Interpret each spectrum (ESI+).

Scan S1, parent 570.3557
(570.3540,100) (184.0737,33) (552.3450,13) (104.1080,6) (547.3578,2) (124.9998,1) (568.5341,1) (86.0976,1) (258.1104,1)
Main product ions: 552.3450 C30H51NO6P+, 124.9998 C2H6O4P+, 104.1080 C5H14NO+. LPC 22:5, C30H52NO7P, [M+H]+; lysophosphatidylcholine by its class-specific fragments. It comes off at 96 s.

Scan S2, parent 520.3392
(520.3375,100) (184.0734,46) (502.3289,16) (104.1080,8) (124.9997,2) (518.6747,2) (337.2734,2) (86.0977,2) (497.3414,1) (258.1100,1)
Fragment formulas: 502.3289 C26H49NO6P+, 124.9997 C2H6O4P+, 104.1080 C5H14NO+. Level 3: LPC 18:2 | C26H50NO7P | [M+H]+. It comes off at 88 s.

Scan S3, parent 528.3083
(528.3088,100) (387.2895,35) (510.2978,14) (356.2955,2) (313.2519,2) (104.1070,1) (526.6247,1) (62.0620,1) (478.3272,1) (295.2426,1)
lysophosphatidylethanolamine; LPE 22:5; C27H46NO7P; [M+H]+. It comes off at 101 s.

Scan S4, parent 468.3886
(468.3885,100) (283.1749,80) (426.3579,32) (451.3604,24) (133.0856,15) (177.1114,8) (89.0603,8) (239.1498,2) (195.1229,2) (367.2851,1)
Likely formula C24H50O7 ([M+NH4]+, ion C24H54NO7+). It comes off at 106 s.
Candidates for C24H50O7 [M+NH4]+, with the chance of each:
- Hexaethylene glycol monododecyl ether, CCCCCCCCCCCCOCCOCCOCCOCCOCCOCCO: 0.45
- CCCCCCCCCCC(C)OCCOCCOCCOCCOCCOCCO (in silico): 0.04
- CCCCCCCC(CCCC)OCCOCCOCCOCCOCCOCCO: 0.03
- none of these: 0.48

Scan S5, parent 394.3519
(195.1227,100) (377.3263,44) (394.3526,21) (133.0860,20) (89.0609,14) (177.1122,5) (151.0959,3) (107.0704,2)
Peaks explained: 377.3263 C21H45O5+, 195.1227 C8H19O5+. Likely formula C21H44O5 ([M+NH4]+, ion C21H48NO5+). It comes off at 128 s.
Candidates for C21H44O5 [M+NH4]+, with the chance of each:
- 2-[2-[2-(2-tridecoxyethoxy)ethoxy]ethoxy]ethanol, CCCCCCCCCCCCCOCCOCCOCCOCCO: 0.26
- 2-[2-[2-[2-(11-methyldodecoxy)ethoxy]ethoxy]ethoxy]ethanol, CC(C)CCCCCCCCCCOCCOCCOCCOCCO: 0.03
- none of these: 0.71

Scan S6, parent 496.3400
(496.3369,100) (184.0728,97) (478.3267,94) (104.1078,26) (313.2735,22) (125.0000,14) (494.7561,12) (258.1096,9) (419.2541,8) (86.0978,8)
Fragments are those of a lysophosphatidylcholine. Mass fits LPC 16:0, C24H50NO7P, as [M+H]+. It comes off at 95 s.

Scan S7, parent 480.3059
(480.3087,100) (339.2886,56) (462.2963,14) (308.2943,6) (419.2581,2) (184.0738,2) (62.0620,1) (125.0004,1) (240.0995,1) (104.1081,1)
Main product ions: 462.2963 C23H45NO6P+, 339.2886 C21H39O3+, 308.2943 C20H38NO+. LPE 18:1, C23H46NO7P, [M+H]+; lysophosphatidylethanolamine by its class-specific fragments. Double-bond position and branching are not determined. It comes off at 111 s.

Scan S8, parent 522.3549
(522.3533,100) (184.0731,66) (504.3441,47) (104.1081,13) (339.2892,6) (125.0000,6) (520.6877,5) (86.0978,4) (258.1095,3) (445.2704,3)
Main product ions: 504.3441 C26H51NO6P+, 339.2892 C21H39O3+, 104.1081 C5H14NO+. Level 3: LPC 18:1 | C26H52NO7P | [M+H]+. It comes off at 103 s.

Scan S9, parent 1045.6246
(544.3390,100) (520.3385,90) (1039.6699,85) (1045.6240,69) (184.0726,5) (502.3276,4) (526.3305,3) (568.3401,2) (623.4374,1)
Not annotated. It comes off at 82 s.

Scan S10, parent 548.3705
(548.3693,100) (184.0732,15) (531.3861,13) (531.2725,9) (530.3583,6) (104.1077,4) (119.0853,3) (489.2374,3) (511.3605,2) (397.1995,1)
Lipid: LPC 20:2 (C28H54NO7P, [M+H]+). It comes off at 121 s.

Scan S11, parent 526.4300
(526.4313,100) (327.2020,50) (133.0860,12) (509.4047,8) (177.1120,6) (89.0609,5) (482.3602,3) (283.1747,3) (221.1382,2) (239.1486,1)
Main product ions: 509.4047 C27H57O8+, 327.2020 C14H31O8+, 283.1747 C12H27O7+. Likely formula C27H56O8 ([M+NH4]+, ion C27H60NO8+). It comes off at 119 s.

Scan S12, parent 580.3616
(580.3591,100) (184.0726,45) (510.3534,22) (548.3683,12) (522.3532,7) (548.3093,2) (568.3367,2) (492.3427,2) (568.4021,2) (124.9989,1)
Unknown. It comes off at 122 s.

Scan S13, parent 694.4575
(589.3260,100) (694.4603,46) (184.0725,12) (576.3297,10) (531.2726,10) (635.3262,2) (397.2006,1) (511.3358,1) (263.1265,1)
No annotation. It comes off at 127 s.

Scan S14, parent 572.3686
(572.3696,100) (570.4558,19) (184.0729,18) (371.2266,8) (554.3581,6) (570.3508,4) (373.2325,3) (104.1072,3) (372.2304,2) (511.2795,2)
Lipid: LPC 22:4 (C30H54NO7P, [M+H]+). It comes off at 114 s.

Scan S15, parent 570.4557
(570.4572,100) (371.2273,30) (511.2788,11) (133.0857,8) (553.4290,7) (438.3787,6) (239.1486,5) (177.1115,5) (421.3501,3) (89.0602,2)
Likely formula C29H60O9 ([M+NH4]+, ion C29H64NO9+). It comes off at 124 s.
Candidates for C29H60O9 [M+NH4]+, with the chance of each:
- CCCCCCCCCCCC(C)OCCOCCOCCOCCOCCOCCOCCOCCO: 0.23
- CCCCCCCCCCCCCOCCOCCOCCOCCOCCOCCOCCOCCO: 0.06
- CCCCCCC(CCCCCC)OCCOCCOCCOCCOCCOCCOCCOCCO (in silico): 0.03
- none of these: 0.68

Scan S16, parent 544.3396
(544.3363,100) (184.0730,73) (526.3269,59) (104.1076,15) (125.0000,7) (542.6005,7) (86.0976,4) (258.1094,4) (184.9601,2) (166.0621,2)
Level 3: LPC 20:4 | C28H50NO7P | [M+H]+. Double-bond position and branching are not determined. It comes off at 79 s.

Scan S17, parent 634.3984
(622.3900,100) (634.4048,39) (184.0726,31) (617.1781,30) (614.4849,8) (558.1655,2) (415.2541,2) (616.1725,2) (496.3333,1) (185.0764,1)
Unassigned. It comes off at 115 s.

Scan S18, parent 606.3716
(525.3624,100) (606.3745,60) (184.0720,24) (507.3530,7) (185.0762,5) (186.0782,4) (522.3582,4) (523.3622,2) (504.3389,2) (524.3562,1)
No confident match or formula. It comes off at 104 s.

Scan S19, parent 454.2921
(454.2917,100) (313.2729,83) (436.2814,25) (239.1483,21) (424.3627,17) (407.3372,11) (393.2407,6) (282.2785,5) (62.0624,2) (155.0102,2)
Main product ions: 436.2814 C21H43NO6P+, 393.2407 C19H38O6P+, 313.2729 C19H37O3+, 282.2785 C18H36NO+. lysophosphatidylethanolamine; LPE 16:0; C21H44NO7P; [M+H]+. It comes off at 103 s.

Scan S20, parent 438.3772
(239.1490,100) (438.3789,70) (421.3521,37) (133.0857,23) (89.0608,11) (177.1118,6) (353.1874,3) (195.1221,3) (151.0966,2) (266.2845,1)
Peaks explained: 421.3521 C23H49O6+, 239.1490 C10H23O6+. Likely formula C23H48O6 ([M+NH4]+, ion C23H52NO6+). Class: Organooxygen compounds. It comes off at 124 s.
Candidates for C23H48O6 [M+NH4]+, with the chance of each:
- 2-[2-[2-[2-(2-tridecoxyethoxy)ethoxy]ethoxy]ethoxy]ethanol, CCCCCCCCCCCCCOCCOCCOCCOCCOCCO: 0.20
- CCCCCCCCCCCC(C)OCCOCCOCCOCCOCCO (in silico): 0.08
- CC(C)CC(C)CCCC(C)CCOCCOCCOCCOCCOCCO: 0.03
- none of these: 0.69

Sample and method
Organism: Mus musculus
Preparation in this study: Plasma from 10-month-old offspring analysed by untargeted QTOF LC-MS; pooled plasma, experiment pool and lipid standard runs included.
Time: 10 months
Material: plasma
Treatment: maternal Western high-fat diet, no BPA
Title: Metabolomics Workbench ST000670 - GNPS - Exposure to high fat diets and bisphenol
